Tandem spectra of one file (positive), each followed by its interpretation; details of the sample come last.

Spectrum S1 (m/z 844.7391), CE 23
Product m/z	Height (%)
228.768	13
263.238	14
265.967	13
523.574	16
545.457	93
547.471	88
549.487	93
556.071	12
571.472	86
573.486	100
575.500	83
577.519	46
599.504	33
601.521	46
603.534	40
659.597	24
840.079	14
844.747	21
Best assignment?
Fragments: 573.486 C37H65O4+, 549.487 C35H65O4+, 547.471 C35H63O4+, 545.457 C35H61O4+. triacylglycerol; TG 50:4; C53H94O6; [M+NH4]+. It comes off at 11.4 min.

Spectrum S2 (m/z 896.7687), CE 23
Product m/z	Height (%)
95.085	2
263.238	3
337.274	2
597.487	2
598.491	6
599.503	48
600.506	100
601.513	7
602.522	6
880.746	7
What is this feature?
Level 3: TG 54:6 | C57H98O6 | [M+NH4]+. It comes off at 11.4 min.

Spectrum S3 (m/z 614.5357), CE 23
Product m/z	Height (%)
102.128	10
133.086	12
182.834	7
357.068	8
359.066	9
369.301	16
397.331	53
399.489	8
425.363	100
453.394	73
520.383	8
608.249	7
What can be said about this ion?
Main product ions: 453.394 C28H53O4+, 425.363 C26H49O4+. Composition C36H72NO6+; not identified further. Likely class: Glycerolipids. It comes off at 11.4 min.

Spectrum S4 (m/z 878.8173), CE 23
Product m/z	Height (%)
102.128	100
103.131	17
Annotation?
Composition C55H108NO6+; not identified further. It comes off at 11.4 min.

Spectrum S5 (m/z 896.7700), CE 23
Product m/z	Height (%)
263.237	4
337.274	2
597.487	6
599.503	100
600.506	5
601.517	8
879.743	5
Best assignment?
Peaks explained: 879.743 C57H99O6+, 601.517 C39H69O4+, 599.503 C39H67O4+, 597.487 C39H65O4+, 263.237 C18H31O+. Lipid: TG 54:6 (C57H98O6, [M+NH4]+). It comes off at 11.4 min.

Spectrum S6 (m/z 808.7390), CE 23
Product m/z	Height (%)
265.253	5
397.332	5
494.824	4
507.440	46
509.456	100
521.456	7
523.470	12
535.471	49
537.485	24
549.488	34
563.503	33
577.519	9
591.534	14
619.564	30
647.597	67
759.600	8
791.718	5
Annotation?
triacylglycerol; TG 47:1; C50H94O6; [M+NH4]+. Only the total of carbons and double bonds is known. It comes off at 11.4 min.

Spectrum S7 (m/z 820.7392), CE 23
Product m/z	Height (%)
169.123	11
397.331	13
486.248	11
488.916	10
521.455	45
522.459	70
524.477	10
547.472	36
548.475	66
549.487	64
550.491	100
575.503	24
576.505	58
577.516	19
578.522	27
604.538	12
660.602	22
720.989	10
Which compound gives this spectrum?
Fragments: 549.487 C35H65O4+, 547.472 C35H63O4+, 521.455 C33H61O4+. [M+NH4]+ of TG 48:2, C51H94O6 (rule-based lipid annotation). It comes off at 11.4 min.

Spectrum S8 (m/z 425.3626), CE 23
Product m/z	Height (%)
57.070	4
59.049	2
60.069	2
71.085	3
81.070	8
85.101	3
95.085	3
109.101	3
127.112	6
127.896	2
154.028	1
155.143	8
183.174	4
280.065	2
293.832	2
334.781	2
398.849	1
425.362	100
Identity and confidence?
Peaks explained: 183.174 C12H23O+, 155.143 C10H19O+, 127.112 C8H15O+, 81.070 C6H9+, 71.085 C5H11+, 57.070 C4H9+. Composition C26H49O4+; not identified further. It comes off at 11.4 min.

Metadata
Sample origin: Homo sapiens
MS platform: Thermo Orbitrap Exploris 240
Material: cultured fibroblast cells
Treatment: HCMV infection (TB40/E-GFP)
Time: 72 hours post infection
Strain: HFF-hTERT fibroblasts
Sample: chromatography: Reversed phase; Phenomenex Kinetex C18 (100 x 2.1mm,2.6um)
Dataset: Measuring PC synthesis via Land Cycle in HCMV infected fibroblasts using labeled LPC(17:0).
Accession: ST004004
